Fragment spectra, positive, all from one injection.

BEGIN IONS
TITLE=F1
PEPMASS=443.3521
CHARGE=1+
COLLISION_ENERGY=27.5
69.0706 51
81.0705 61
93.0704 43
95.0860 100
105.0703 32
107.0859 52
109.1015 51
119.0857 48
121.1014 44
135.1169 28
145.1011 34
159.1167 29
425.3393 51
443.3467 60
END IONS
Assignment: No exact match. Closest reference: Panaxatriol, CC1(C)CCCC(C)(C2CCC3(C)C2C(O)CC2C4(C)CCC(O)C(C)(C)C4C(O)CC23C)O1 ([M+H-H2O]+ 459.3833), shifted by -16.0313 (-CH4). Ion formula C29H47O3+. The link is tentative.
Peaks:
- m/z 69.0706 C5H9+
- m/z 81.0705 C6H9+
- m/z 93.0704 C7H9+
- m/z 95.0860 C7H11+
- m/z 105.0703 C8H9+
- m/z 107.0859 C8H11+
- m/z 109.1015 C8H13+
- m/z 119.0857 C9H11+
- m/z 121.1014 C9H13+
- m/z 135.1169 C10H15+
- m/z 145.1011 C11H13+
- m/z 159.1167 C12H15+

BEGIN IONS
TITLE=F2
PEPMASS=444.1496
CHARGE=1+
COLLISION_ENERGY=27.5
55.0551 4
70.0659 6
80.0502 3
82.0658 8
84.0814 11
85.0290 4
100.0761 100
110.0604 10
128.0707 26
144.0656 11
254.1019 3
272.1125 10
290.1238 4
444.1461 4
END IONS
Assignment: Best ion formula, uncertain: C19H26NO11+.
Peaks:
- m/z 55.0551 C4H7+
- m/z 70.0659 C4H8N+
- m/z 82.0658 C5H8N+
- m/z 84.0814 C5H10N+
- m/z 85.0290 C4H5O2+
- m/z 100.0761 C5H10NO+
- m/z 110.0604 C6H8NO+
- m/z 128.0707 C6H10NO2+
- m/z 144.0656 C6H10NO3+
- m/z 272.1125 C12H18NO6+
- m/z 444.1461 C19H26NO11+ precursor

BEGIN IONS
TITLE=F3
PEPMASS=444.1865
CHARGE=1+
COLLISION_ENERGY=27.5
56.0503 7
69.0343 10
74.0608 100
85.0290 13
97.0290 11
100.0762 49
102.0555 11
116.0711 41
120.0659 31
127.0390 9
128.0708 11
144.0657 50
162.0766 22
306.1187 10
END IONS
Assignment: Ion C20H30NO10+, likely [M+H]+ of C20H29NO10; structure open.
Peaks:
- m/z 56.0503 C3H6N+
- m/z 69.0343 C4H5O+
- m/z 74.0608 C3H8NO+
- m/z 85.0290 C4H5O2+
- m/z 97.0290 C5H5O2+
- m/z 100.0762 C5H10NO+
- m/z 102.0555 C4H8NO2+
- m/z 116.0711 C5H10NO2+
- m/z 120.0659 C4H10NO3+
- m/z 127.0390 C6H7O3+
- m/z 128.0708 C6H10NO2+
- m/z 144.0657 C6H10NO3+
- m/z 162.0766 C6H12NO4+
- m/z 306.1187 C12H20NO8+

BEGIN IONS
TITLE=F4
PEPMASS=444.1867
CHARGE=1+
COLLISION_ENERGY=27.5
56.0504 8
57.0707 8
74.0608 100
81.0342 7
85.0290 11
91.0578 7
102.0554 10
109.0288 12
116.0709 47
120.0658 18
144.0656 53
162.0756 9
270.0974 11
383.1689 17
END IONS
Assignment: Ion C20H30NO10+, likely [M+H]+ of C20H29NO10; structure open.
Peaks:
- m/z 56.0504 C3H6N+
- m/z 57.0707 C4H9+
- m/z 74.0608 C3H8NO+
- m/z 81.0342 C5H5O+
- m/z 85.0290 C4H5O2+
- m/z 102.0554 C4H8NO2+
- m/z 109.0288 C6H5O2+
- m/z 116.0709 C5H10NO2+
- m/z 120.0658 C4H10NO3+
- m/z 144.0656 C6H10NO3+
- m/z 162.0756 C6H12NO4+
- m/z 270.0974 C12H16NO6+

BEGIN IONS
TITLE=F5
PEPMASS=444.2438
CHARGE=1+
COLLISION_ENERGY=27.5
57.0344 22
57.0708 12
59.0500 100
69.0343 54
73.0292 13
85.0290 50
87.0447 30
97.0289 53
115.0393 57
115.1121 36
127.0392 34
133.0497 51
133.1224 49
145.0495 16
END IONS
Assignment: Ion C18H38NO11+, likely [M+NH4]+ of C18H34O11; structure open.
Peaks:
- m/z 57.0344 C3H5O+
- m/z 57.0708 C4H9+
- m/z 59.0500 C3H7O+
- m/z 69.0343 C4H5O+
- m/z 73.0292 C3H5O2+
- m/z 85.0290 C4H5O2+
- m/z 87.0447 C4H7O2+
- m/z 97.0289 C5H5O2+
- m/z 115.0393 C5H7O3+
- m/z 115.1121 C7H15O+
- m/z 127.0392 C6H7O3+
- m/z 133.0497 C5H9O4+
- m/z 133.1224 C7H17O2+
- m/z 145.0495 C6H9O4+

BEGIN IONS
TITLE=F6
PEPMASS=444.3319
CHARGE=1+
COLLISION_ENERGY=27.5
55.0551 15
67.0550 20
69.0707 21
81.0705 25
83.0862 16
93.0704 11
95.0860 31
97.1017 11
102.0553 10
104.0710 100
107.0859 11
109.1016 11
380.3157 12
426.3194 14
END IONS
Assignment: Level 4: C24H45NO6 | [M+H]+.
Peaks:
- m/z 55.0551 C4H7+
- m/z 67.0550 C5H7+
- m/z 69.0707 C5H9+
- m/z 81.0705 C6H9+
- m/z 83.0862 C6H11+
- m/z 93.0704 C7H9+
- m/z 95.0860 C7H11+
- m/z 97.1017 C7H13+
- m/z 102.0553 C4H8NO2+
- m/z 104.0710 C4H10NO2+
- m/z 107.0859 C8H11+
- m/z 109.1016 C8H13+
- m/z 380.3157 C23H42NO3+ (loss of CH2O2 + H2O)

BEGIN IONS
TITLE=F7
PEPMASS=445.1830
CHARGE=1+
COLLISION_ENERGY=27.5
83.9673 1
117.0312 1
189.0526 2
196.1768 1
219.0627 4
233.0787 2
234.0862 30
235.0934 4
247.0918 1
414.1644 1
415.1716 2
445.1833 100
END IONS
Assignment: Ion formula C22H30NaO8+; adduct and structure open.
Peaks:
- m/z 189.0526 C9H10NaO3+
- m/z 219.0627 C10H12NaO4+
- m/z 233.0787 C11H14NaO4+
- m/z 234.0862 C11H15NaO4+•
- m/z 235.0934 C11H16NaO4+
- m/z 445.1833 C22H30NaO8+ precursor

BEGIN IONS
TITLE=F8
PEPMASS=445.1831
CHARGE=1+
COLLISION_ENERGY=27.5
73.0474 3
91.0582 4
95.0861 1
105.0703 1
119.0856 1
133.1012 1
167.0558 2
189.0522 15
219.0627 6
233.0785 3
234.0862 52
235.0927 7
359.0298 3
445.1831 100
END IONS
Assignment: Ion formula C22H30NaO8+; adduct and structure open.
Peaks:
- m/z 189.0522 C9H10NaO3+
- m/z 219.0627 C10H12NaO4+
- m/z 233.0785 C11H14NaO4+
- m/z 234.0862 C11H15NaO4+•
- m/z 445.1831 C22H30NaO8+ precursor

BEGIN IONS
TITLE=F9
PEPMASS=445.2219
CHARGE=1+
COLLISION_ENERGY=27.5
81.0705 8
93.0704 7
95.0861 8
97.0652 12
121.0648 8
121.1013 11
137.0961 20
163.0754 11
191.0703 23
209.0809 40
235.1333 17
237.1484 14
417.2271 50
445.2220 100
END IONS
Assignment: Ion C25H33O7+, likely [M+H]+ of C25H32O7; structure open.
Peaks:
- m/z 81.0705 C6H9+
- m/z 93.0704 C7H9+
- m/z 95.0861 C7H11+
- m/z 97.0652 C6H9O+
- m/z 121.0648 C8H9O+
- m/z 121.1013 C9H13+
- m/z 137.0961 C9H13O+
- m/z 163.0754 C10H11O2+
- m/z 191.0703 C11H11O3+
- m/z 209.0809 C11H13O4+
- m/z 235.1333 C14H19O3+
- m/z 237.1484 C14H21O3+
- m/z 417.2271 C24H33O6+ (loss of CO)
- m/z 445.2220 C25H33O7+ precursor

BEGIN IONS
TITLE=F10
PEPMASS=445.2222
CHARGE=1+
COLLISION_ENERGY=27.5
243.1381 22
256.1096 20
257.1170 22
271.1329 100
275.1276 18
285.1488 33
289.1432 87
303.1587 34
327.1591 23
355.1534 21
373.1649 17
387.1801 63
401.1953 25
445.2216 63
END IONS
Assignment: Ion formula C25H33O7+; adduct and structure open.
Peaks:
- m/z 243.1381 C16H19O2+
- m/z 256.1096 C16H16O3+•
- m/z 257.1170 C16H17O3+
- m/z 271.1329 C17H19O3+
- m/z 275.1276 C16H19O4+
- m/z 285.1488 C18H21O3+
- m/z 289.1432 C17H21O4+
- m/z 303.1587 C18H23O4+
- m/z 327.1591 C20H23O4+
- m/z 355.1534 C21H23O5+ (loss of C4H10O2)
- m/z 373.1649 C21H25O6+ (loss of C4H8O)
- m/z 387.1801 C22H27O6+ (loss of C3H6O)
- m/z 401.1953 C23H29O6+ (loss of C2H4O)
- m/z 445.2216 C25H33O7+ precursor

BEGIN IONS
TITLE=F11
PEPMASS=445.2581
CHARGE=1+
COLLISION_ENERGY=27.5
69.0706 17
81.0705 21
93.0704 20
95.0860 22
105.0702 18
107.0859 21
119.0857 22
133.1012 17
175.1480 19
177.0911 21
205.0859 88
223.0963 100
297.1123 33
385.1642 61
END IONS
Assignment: Ion formula C26H37O6+; adduct and structure open.
Peaks:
- m/z 69.0706 C5H9+
- m/z 81.0705 C6H9+
- m/z 93.0704 C7H9+
- m/z 95.0860 C7H11+
- m/z 105.0702 C8H9+
- m/z 107.0859 C8H11+
- m/z 119.0857 C9H11+
- m/z 133.1012 C10H13+
- m/z 175.1480 C13H19+
- m/z 177.0911 C11H13O2+
- m/z 205.0859 C12H13O3+
- m/z 223.0963 C12H15O4+

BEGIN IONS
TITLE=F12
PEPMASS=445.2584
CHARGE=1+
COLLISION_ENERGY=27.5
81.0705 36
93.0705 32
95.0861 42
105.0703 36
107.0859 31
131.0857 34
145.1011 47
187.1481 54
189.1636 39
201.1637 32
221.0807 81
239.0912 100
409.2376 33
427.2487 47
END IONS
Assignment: Ion formula C26H37O6+; adduct and structure open.
Peaks:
- m/z 81.0705 C6H9+
- m/z 93.0705 C7H9+
- m/z 95.0861 C7H11+
- m/z 105.0703 C8H9+
- m/z 107.0859 C8H11+
- m/z 131.0857 C10H11+
- m/z 145.1011 C11H13+
- m/z 187.1481 C14H19+
- m/z 189.1636 C14H21+
- m/z 201.1637 C15H21+
- m/z 221.0807 C12H13O4+
- m/z 239.0912 C12H15O5+
- m/z 409.2376 C26H33O4+ (loss of 2 H2O)
- m/z 427.2487 C26H35O5+ (loss of H2O)

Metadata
Species named by the depositors: Callistemon rigidus
MS platform: Q Exactive
Project: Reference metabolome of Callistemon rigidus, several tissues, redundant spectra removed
